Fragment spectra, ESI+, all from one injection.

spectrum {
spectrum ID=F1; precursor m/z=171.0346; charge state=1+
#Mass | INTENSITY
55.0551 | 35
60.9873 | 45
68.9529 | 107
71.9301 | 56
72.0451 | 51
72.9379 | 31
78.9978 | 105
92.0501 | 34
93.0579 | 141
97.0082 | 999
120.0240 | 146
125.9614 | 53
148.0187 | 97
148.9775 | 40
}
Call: No confident match or formula. RT 1058 s.

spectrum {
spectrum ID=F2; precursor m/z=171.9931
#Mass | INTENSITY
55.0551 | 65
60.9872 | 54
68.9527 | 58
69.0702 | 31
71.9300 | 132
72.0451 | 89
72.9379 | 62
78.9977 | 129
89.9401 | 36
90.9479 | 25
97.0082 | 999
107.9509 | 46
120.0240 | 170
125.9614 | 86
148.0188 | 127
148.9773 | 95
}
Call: No annotation. RT 1176 s.

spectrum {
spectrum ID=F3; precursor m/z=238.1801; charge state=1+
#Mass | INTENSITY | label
53.0392 | 41 | C4H5+
55.0182 | 31 | 
55.0547 | 46 | C4H7+
57.0703 | 154 | C4H9+
67.0546 | 104 | C5H7+
70.0659 | 318 | C4H8N+
79.0547 | 50 | C6H7+
80.0501 | 382 | C5H6N+
81.0338 | 45 | C5H5O+
81.0702 | 53 | C6H9+
91.0544 | 101 | C7H7+
93.0700 | 53 | C7H9+
95.0860 | 32 | 
105.0700 | 108 | C8H9+
108.0450 | 407 | C6H6NO+
119.0856 | 32 | 
126.0552 | 999 | C6H8NO2+
178.1595 | 53 | C12H20N+
}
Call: Ion C14H24NO2+, likely [M+H]+ of C14H23NO2; structure open. RT 1181 s.

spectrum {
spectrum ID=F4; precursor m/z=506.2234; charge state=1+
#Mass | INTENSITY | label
57.0342 | 58 | C3H5O+
69.0337 | 95 | C4H5O+
79.0548 | 62 | C6H7+
85.0287 | 225 | C4H5O2+
91.0544 | 366 | C7H7+
91.8792 | 56 | 
95.0128 | 95 | C5H3O2+
103.0548 | 72 | C8H7+
105.0704 | 999 | C8H9+
107.9317 | 57 | 
117.0702 | 260 | C9H9+
118.0781 | 71 | 
133.1015 | 961 | C10H13+
141.0187 | 66 | C6H5O4+
183.9224 | 61 | 
342.3393 | 54 | 
}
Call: Formula C22H32O12 ([M+NH4]+), rings plus double bonds: 7. No structure assigned. RT 1208 s.

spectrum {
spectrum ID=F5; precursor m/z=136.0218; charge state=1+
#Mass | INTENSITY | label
53.0391 | 32 | 
65.0394 | 201 | C5H5+
72.1024 | 16 | 
73.9422 | 13 | 
79.0545 | 27 | 
81.0702 | 31 | 
91.0550 | 170 | 
92.0259 | 14 | 
93.0575 | 62 | 
94.0417 | 29 | 
95.0494 | 80 | 
105.0452 | 21 | 
109.0112 | 545 | C6H5S+
119.0360 | 14 | 
129.8256 | 15 | 
136.0219 | 999 | precursor
}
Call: The ion is C7H6NS+. Likely class: Benzothiazoles. RT 1219 s.

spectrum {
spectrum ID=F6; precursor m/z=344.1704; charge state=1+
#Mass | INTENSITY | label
53.0393 | 46 | C4H5+
65.0390 | 51 | C5H5+
69.0338 | 57 | C4H5O+
79.0546 | 51 | C6H7+
85.0287 | 100 | C4H5O2+
91.0549 | 704 | C7H7+
95.0491 | 59 | C6H7O+
103.0547 | 72 | C8H7+
108.0930 | 49 | 
115.0545 | 82 | C9H7+
117.0704 | 338 | C9H9+
119.0858 | 999 | C9H11+
124.8321 | 43 | 
125.8913 | 46 | 
147.0804 | 666 | C10H11O+
223.2073 | 46 | 
279.1159 | 52 | 
297.0746 | 43 | 
}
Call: Ion C16H26NO7+, likely [M+NH4]+ of C16H22O7; structure open. RT 1219 s.
Possible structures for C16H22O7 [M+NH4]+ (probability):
- C=CC(C#CC#CCCCO)OC1OC(CO)C(O)C(O)C1O 0.08
- CC=CC#CC#CC(O)CCOC1OC(CO)C(O)C(O)C1O 0.04
- something else 0.88

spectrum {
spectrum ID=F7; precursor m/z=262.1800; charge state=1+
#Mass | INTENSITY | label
52.9188 | 57 | 
55.0549 | 71 | C4H7+
56.9652 | 66 | 
67.0548 | 63 | C5H7+
84.1042 | 63 | 
87.0443 | 160 | C4H7O2+
91.0545 | 124 | C7H7+
113.1554 | 78 | 
118.0654 | 999 | C8H8N+
132.0809 | 338 | C9H10N+
146.0967 | 105 | C10H12N+
176.1435 | 574 | C12H18N+
262.1798 | 103 | precursor
}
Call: The ion is C16H24NO2+. RT 1232 s.

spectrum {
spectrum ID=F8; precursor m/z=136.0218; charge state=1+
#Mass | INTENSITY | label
53.0391 | 29 | 
65.0394 | 160 | C5H5+
67.0549 | 11 | 
79.0543 | 15 | 
80.0498 | 11 | 
80.9514 | 12 | 
81.0701 | 21 | 
82.0330 | 12 | 
91.0549 | 113 | 
93.0576 | 50 | 
94.0657 | 23 | 
95.0492 | 72 | 
101.0021 | 11 | 
101.9786 | 11 | 
109.0111 | 425 | C6H5S+
109.0653 | 19 | 
110.0140 | 24 | 
136.0217 | 999 | precursor
}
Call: The ion is C7H6NS+. Likely class: Benzothiazoles. RT 1240 s.

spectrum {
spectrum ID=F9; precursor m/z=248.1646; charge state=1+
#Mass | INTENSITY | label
53.0391 | 64 | C4H5+
67.0544 | 106 | C5H7+
72.9374 | 67 | 
79.0550 | 585 | C6H7+
81.0698 | 91 | C6H9+
91.0548 | 559 | C7H7+
95.0497 | 82 | C6H7O+
103.0547 | 62 | C8H7+
115.0543 | 101 | C9H7+
117.0703 | 132 | C9H9+
119.0860 | 999 | C9H11+
128.0627 | 78 | 
129.0701 | 287 | C10H9+
143.0865 | 115 | C11H11+
150.0677 | 87 | 
185.1328 | 345 | C14H17+
}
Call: The ion is C15H22NO2+. RT 1247 s.

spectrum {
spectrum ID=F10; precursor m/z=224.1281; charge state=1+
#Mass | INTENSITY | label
53.0390 | 412 | C4H5+
56.9425 | 626 | 
65.0388 | 344 | C5H5+
67.0545 | 305 | C5H7+
72.9379 | 681 | 
79.0545 | 390 | C6H7+
81.0702 | 242 | C6H9+
90.9479 | 160 | 
91.0547 | 999 | C7H7+
93.0706 | 740 | C7H9+
95.0498 | 534 | C6H7O+
97.0079 | 169 | 
101.9500 | 159 | 
113.9637 | 160 | 
121.0289 | 257 | C7H5O2+
121.0650 | 162 | C8H9O+
131.9744 | 333 | 
149.0236 | 742 | 
}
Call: The ion is C12H18NO3+. RT 1250 s.

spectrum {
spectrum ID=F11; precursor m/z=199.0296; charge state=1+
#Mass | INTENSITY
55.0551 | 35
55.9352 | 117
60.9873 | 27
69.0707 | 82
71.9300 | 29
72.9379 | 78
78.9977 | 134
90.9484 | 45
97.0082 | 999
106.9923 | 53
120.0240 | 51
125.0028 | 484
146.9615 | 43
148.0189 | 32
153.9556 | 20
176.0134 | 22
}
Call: Not annotated. RT 1257 s.

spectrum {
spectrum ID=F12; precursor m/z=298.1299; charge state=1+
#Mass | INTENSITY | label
55.0548 | 57 | C4H7+
56.9654 | 46 | 
67.0546 | 39 | 
69.0703 | 50 | C5H9+
79.0549 | 45 | C6H7+
81.0704 | 33 | 
91.0548 | 514 | C7H7+
93.0703 | 39 | 
95.8747 | 32 | 
105.0701 | 47 | C8H9+
105.9633 | 213 | 
115.0546 | 661 | C9H7+
117.0702 | 294 | C9H9+
135.0802 | 45 | C9H11O+
145.0650 | 999 | C10H9O+
148.0618 | 78 | C6H6N5+
252.1236 | 47 | 
280.1196 | 171 | C15H14N5O+
}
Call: Best ion formula, uncertain: C15H16N5O2+. RT 1274 s.

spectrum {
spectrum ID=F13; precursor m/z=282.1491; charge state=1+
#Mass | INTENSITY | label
53.0392 | 58 | C4H5+
55.0548 | 62 | C4H7+
67.0547 | 53 | C5H7+
69.0702 | 55 | C5H9+
79.0549 | 886 | C6H7+
91.0545 | 54 | C7H7+
95.0493 | 161 | C6H7O+
97.0078 | 39 | 
103.0547 | 999 | C8H7+
105.0701 | 46 | C8H9+
107.0495 | 264 | C7H7O+
118.0656 | 282 | C8H8N+
120.0807 | 52 | C8H10N+
131.0493 | 140 | C9H7O+
134.0968 | 452 | C9H12N+
138.0345 | 123 | 
207.1040 | 49 | 
282.1499 | 184 | precursor
}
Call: The ion is C18H20NO2+. RT 1281 s.

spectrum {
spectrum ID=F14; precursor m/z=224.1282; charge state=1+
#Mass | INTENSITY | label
53.0394 | 465 | C4H5+
56.9430 | 668 | 
58.0657 | 123 | C3H8N+
65.0389 | 327 | C5H5+
67.0546 | 144 | C5H7+
72.9378 | 656 | 
79.0544 | 438 | C6H7+
81.0702 | 241 | C6H9+
90.9481 | 130 | 
91.0548 | 999 | C7H7+
93.0705 | 673 | C7H9+
95.0492 | 395 | C6H7O+
100.8949 | 133 | 
107.0857 | 116 | C8H11+
113.9638 | 142 | 
131.9748 | 472 | 
149.0232 | 605 | 
165.0554 | 122 | C9H9O3+
}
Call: The ion is C12H18NO3+. RT 1284 s.

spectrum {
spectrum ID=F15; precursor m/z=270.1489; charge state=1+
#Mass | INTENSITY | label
55.0546 | 160 | C4H7+
67.0546 | 74 | C5H7+
81.0703 | 83 | C6H9+
91.0546 | 83 | C7H7+
141.0703 | 186 | C11H9+
153.0582 | 56 | 
166.0653 | 195 | C12H8N+
167.0727 | 89 | 
168.0809 | 195 | C12H10N+
180.0806 | 59 | C13H10N+
181.0888 | 61 | 
194.0969 | 64 | C14H12N+
208.1122 | 194 | C15H14N+
209.1199 | 999 | C15H15N+•
210.1237 | 62 | 
224.1434 | 661 | C16H18N+
252.1384 | 781 | C17H18NO+
270.1491 | 149 | precursor
}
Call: Ion C17H20NO2+, likely [M+H]+ of C17H19NO2; structure open. RT 1293 s.

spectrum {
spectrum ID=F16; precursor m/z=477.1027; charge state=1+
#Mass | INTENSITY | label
53.0392 | 46 | C4H5+
55.0183 | 53 | C3H3O+
65.0391 | 47 | C5H5+
69.0339 | 115 | C4H5O+
85.0286 | 131 | C4H5O2+
91.0544 | 67 | C7H7+
95.0130 | 120 | C5H3O2+
115.0545 | 51 | C9H7+
121.0285 | 304 | C7H5O2+
123.0080 | 236 | 
131.0496 | 58 | C9H7O+
141.0181 | 61 | C6H5O4+
145.0284 | 124 | C9H5O2+
145.0650 | 66 | C10H9O+
155.0495 | 66 | C11H7O+
285.0391 | 142 | 
315.0501 | 999 | C16H11O7+
316.0544 | 53 | 
}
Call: Ion C22H21O12+, likely [M+H]+ of C22H20O12; structure open. RT 1304 s.

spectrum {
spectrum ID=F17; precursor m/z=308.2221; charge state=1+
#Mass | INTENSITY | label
55.0548 | 33 | 
67.0546 | 33 | 
80.0498 | 27 | 
93.0575 | 26 | 
94.0657 | 704 | C6H8N+
95.0732 | 26 | 
122.0604 | 999 | C7H8NO+
123.0686 | 276 | C7H9NO+•
135.0682 | 113 | C8H9NO+•
136.0759 | 796 | C8H10NO+
137.0841 | 51 | 
148.0756 | 26 | 
149.0836 | 38 | 
150.0917 | 78 | C9H12NO+
179.1310 | 124 | C11H17NO+•
192.1384 | 183 | C12H18NO+
290.2109 | 230 | 
308.2220 | 257 | precursor
}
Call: Ion C18H30NO3+, likely [M+H]+ of C18H29NO3; structure open. Likely class: Pyridines and derivatives. RT 1314 s.
Possible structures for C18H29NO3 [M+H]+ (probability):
- 1-hydroxy-12-(5-hydroxy-6-methylpyridin-2-yl)dodecan-6-one, Cc1nc(CCCCCCC(=O)CCCCCO)ccc1O 0.25
- Cc1ccc(O)c(CCCCCCCCCCCC(=O)O)n1 (in silico) 0.05
- something else 0.70

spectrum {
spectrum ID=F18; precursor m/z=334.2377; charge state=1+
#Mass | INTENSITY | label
91.0544 | 190 | C7H7+
106.0652 | 173 | C7H8N+
115.0544 | 60 | C9H7+
117.0575 | 158 | C8H7N+•
118.0656 | 684 | C8H8N+
130.0654 | 255 | C9H8N+
131.0732 | 294 | C9H9N+•
132.0810 | 99 | C9H10N+
144.0809 | 189 | C10H10N+
146.0966 | 327 | C10H12N+
160.1121 | 69 | C11H14N+
162.0918 | 236 | C10H12NO+
174.0917 | 71 | C11H12NO+
176.1068 | 103 | C11H14NO+
190.1227 | 347 | C12H16NO+
204.1384 | 59 | C13H18NO+
272.2006 | 72 | 
334.2383 | 999 | precursor
}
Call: Ion C20H32NO3+, likely [M+H]+ of C20H31NO3; structure open. RT 1317 s.

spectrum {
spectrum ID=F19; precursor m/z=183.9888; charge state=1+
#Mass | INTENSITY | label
53.0391 | 58 | C4H5+
55.0548 | 99 | 
56.9427 | 70 | 
72.9375 | 63 | 
79.0546 | 87 | 
81.0701 | 88 | 
84.9599 | 241 | 
91.0542 | 60 | 
93.0701 | 56 | 
95.0497 | 73 | 
95.0859 | 73 | 
98.9845 | 191 | 
105.0338 | 168 | C7H5O+
107.0856 | 56 | 
108.0032 | 668 | C6H4S+•
122.0062 | 510 | C6H4NS+
165.9781 | 999 | C7H4NS2+
183.9885 | 81 | precursor
}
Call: Ion C7H6NOS2+, likely [M+H]+ of C7H5NOS2; structure open. RT 1318 s.
Possible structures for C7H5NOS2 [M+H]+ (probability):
- 2-hydroxysulfanyl-1,3-benzothiazole, OSc1nc2ccccc2s1 0.35
- N-(1,2-benzodithiol-3-ylidene)hydroxylamine, ON=c1ssc2ccccc12 0.08
- something else 0.57

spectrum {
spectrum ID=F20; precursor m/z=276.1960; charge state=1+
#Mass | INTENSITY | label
55.0548 | 56 | C4H7+
56.9652 | 151 | 
59.0497 | 33 | 
70.9809 | 27 | 
91.0546 | 38 | 
93.0703 | 46 | C7H9+
105.0709 | 28 | 
118.0353 | 35 | 
118.0656 | 999 | C8H8N+
132.0812 | 298 | C9H10N+
133.0889 | 39 | 
134.0972 | 33 | 
136.0455 | 57 | 
146.0966 | 245 | C10H12N+
163.0841 | 24 | 
176.1437 | 768 | C12H18N+
176.9549 | 26 | 
276.1965 | 489 | precursor
}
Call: The ion is C17H26NO2+. RT 1318 s.

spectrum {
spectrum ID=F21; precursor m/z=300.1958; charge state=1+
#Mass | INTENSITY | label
67.0549 | 121 | C5H7+
82.0654 | 57 | C5H8N+
89.0598 | 26 | 
91.0548 | 999 | C7H7+
92.0580 | 23 | 
107.9600 | 92 | 
110.0966 | 36 | 
128.1075 | 22 | 
145.1014 | 308 | C11H13+
300.1957 | 186 | precursor
}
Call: The ion is C19H26NO2+. RT 1332 s.

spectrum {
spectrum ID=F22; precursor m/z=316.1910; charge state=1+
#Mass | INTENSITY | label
56.9652 | 25 | 
65.0390 | 20 | 
67.0545 | 95 | C5H7+
79.0547 | 29 | 
91.0548 | 999 | C7H7+
98.0603 | 39 | 
105.0701 | 20 | 
145.1012 | 152 | C11H13+
316.1917 | 144 | precursor
}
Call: The ion is C19H26NO3+. RT 1336 s.

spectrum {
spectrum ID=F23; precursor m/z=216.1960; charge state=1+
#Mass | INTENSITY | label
53.0028 | 69 | C3HO+
55.0551 | 999 | C4H7+
57.0704 | 126 | C4H9+
67.0545 | 297 | C5H7+
69.0706 | 888 | C5H9+
71.0859 | 70 | C5H11+
79.0545 | 304 | C6H7+
81.0701 | 377 | C6H9+
83.0857 | 422 | C6H11+
91.0546 | 109 | C7H7+
93.0701 | 81 | C7H9+
95.0857 | 267 | C7H11+
97.0078 | 117 | 
97.1016 | 116 | C7H13+
121.1014 | 110 | C9H13+
138.0343 | 375 | 
163.1486 | 94 | C12H19+
166.0291 | 153 | 
}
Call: The ion is C12H26NO2+. RT 1336 s.

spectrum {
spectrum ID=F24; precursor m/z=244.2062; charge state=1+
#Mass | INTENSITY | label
55.0548 | 26 | 
56.9654 | 21 | 
71.0493 | 18 | 
79.0545 | 23 | 
81.0702 | 21 | 
87.0443 | 22 | 
144.0812 | 100 | C10H10N+
158.0968 | 171 | C11H12N+
160.1124 | 93 | C11H14N+
172.1122 | 814 | C12H14N+
173.1196 | 145 | C12H15N+•
174.9582 | 29 | 
186.1275 | 83 | C13H16N+
224.7495 | 22 | 
244.2062 | 999 | precursor
}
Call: The ion is C17H26N+. RT 1343 s.

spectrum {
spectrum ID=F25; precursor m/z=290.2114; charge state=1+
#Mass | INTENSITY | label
55.0548 | 38 | 
56.9427 | 123 | 
69.0704 | 48 | C5H9+
72.9373 | 167 | 
90.9478 | 119 | 
91.0547 | 44 | C7H7+
113.9640 | 179 | 
117.0575 | 44 | 
118.0655 | 999 | C8H8N+
130.0649 | 47 | C9H8N+
131.9742 | 172 | 
132.0810 | 286 | C9H10N+
145.9898 | 130 | 
146.0964 | 240 | C10H12N+
160.1118 | 56 | C11H14N+
176.1435 | 675 | C12H18N+
191.1069 | 33 | 
290.2116 | 348 | precursor
}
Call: The ion is C18H28NO2+. RT 1343 s.

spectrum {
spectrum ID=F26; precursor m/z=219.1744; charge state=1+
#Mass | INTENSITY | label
55.0548 | 201 | C4H7+
67.0547 | 112 | C5H7+
69.0701 | 79 | C5H9+
79.0544 | 298 | C6H7+
81.0702 | 164 | C6H9+
91.0548 | 454 | C7H7+
93.0700 | 73 | C7H9+
95.0495 | 102 | C6H7O+
105.0704 | 559 | C8H9+
115.0546 | 101 | C9H7+
117.0700 | 78 | C9H9+
119.0858 | 306 | C9H11+
121.1014 | 250 | C9H13+
131.0858 | 115 | C10H11+
133.1015 | 117 | C10H13+
145.1017 | 220 | C11H13+
203.1434 | 693 | C14H19O+
219.1745 | 999 | precursor
}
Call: The ion is C15H23O+. RT 1346 s.

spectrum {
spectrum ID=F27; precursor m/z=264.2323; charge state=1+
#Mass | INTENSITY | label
55.0551 | 68 | C4H7+
67.0551 | 71 | C5H7+
79.0549 | 130 | C6H7+
81.0706 | 80 | C6H9+
91.0548 | 212 | C7H7+
93.0706 | 79 | C7H9+
97.0081 | 316 | 
105.0703 | 183 | C8H9+
107.0863 | 66 | C8H11+
111.0236 | 113 | 
119.0859 | 218 | C9H11+
121.1016 | 146 | C9H13+
133.1014 | 152 | C10H13+
162.0345 | 93 | 
203.1434 | 380 | 
204.1468 | 106 | 
219.1745 | 999 | C15H23O+
220.1779 | 347 | 
}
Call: The ion is C17H30NO+. Likely class: Benzene and substituted derivatives. RT 1346 s.

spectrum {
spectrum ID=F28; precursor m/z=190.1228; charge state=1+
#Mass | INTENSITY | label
65.0394 | 237 | C5H5+
91.0547 | 232 | C7H7+
105.0699 | 73 | C8H9+
105.9634 | 499 | 
115.0547 | 297 | C9H7+
116.0626 | 208 | C9H8+•
117.0703 | 999 | C9H9+
118.0734 | 71 | 
119.0859 | 345 | C9H11+
121.0287 | 138 | 
138.0344 | 83 | 
144.0572 | 323 | C10H8O+•
145.0650 | 373 | C10H9O+
145.1014 | 412 | C11H13+
149.0234 | 278 | 
155.0607 | 107 | 
173.0961 | 175 | C12H13O+
190.1230 | 142 | precursor
}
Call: The ion is C12H16NO+. RT 1351 s.

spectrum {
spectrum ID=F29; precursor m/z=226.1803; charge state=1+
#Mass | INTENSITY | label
53.0026 | 167 | C3HO+
53.0391 | 158 | C4H5+
55.0183 | 159 | C3H3O+
55.0551 | 999 | C4H7+
57.0707 | 287 | C4H9+
57.9356 | 277 | 
67.0550 | 401 | C5H7+
69.0707 | 500 | C5H9+
79.0549 | 368 | C6H7+
81.0706 | 467 | C6H9+
83.0857 | 239 | C6H11+
84.9603 | 373 | 
91.0545 | 236 | C7H7+
93.0701 | 243 | C7H9+
95.0860 | 311 | C7H11+
97.1013 | 166 | C7H13+
107.0857 | 223 | C8H11+
116.9724 | 520 | 
}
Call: The ion is C13H24NO2+. RT 1359 s.

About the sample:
MS platform: Thermo-Fisher Q-Orbitrap MS/MS
Study design: Non-targeted UHPLC-Q-Exactive screening of pyrrolizidine alkaloids in Chinese medicinal plants. Runs are plant extracts.
Preparation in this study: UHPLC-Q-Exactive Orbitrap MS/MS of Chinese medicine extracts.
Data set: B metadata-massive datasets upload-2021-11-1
